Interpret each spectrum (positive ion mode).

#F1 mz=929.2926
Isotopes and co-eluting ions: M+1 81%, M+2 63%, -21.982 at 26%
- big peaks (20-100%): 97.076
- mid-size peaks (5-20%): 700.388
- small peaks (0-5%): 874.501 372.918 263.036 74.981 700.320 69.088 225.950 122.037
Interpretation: Unknown. tR 522 s. Energy setting: 30.

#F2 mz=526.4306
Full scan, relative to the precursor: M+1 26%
- big peaks (20-100%): 89.060 133.086
- mid-size peaks (5-20%): 177.112 87.044 [C4H7O2+]
- small peaks (0-5%): 380.930 267.794 471.237 321.969 253.919 277.093 107.017 79.048
Interpretation: Ion C27H60NO8+, likely [M+NH4]+ of C27H56O8; structure open. Class: Organooxygen compounds. Confidence 0.95. tR 523 s. Energy setting: 30.
Ranked candidates for C27H56O8 [M+NH4]+: CCCCCCCCCCCCCOCCOCCOCCOCCOCCOCCOCCO 0.19 | CCCCCCCCCCCC(C)OCCOCCOCCOCCOCCOCCOCCO (in silico) 0.10 | none of these 0.71

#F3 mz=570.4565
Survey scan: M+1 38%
- big peaks (20-100%): 89.060 [C4H9O2+] 133.086 [C6H13O3+]
- mid-size peaks (5-20%): 177.112 [C8H17O4+]
- small peaks (0-5%): 50.999 283.126 125.023
Interpretation: Ion C29H64NO9+, likely [M+NH4]+ of C29H60O9; structure open. Class: Organooxygen compounds. Confidence 0.94. tR 524 s. Energy setting: 30.
Ranked candidates for C29H60O9 [M+NH4]+: CCCCCCCCCCCC(C)OCCOCCOCCOCCOCCOCCOCCOCCO 0.26 | CCCCCCCCCCCCCOCCOCCOCCOCCOCCOCCOCCOCCO 0.14 | CCCCCCCCCCC(CC)OCCOCCOCCOCCOCCOCCOCCOCCO (in silico) 0.04 | CCCCCCC(CCCCCC)OCCOCCOCCOCCOCCOCCOCCOCCO (in silico) 0.03 | none of these 0.53

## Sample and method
Acquired on: Thermo Q Exactive HF-X Orbitrap
Preparation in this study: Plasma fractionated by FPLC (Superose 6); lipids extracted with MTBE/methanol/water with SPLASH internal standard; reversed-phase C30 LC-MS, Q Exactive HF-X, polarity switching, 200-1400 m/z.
Sample metadata: run type: pooled QC; method: reversed phase C30, polarity switching; sample source: Plasma VLDL Fraction; sec fraction: QC Pool; chromatography: Reversed phase; Thermo Accucore C30 (150 x 2.1 mm, 2.6 µm)
Project: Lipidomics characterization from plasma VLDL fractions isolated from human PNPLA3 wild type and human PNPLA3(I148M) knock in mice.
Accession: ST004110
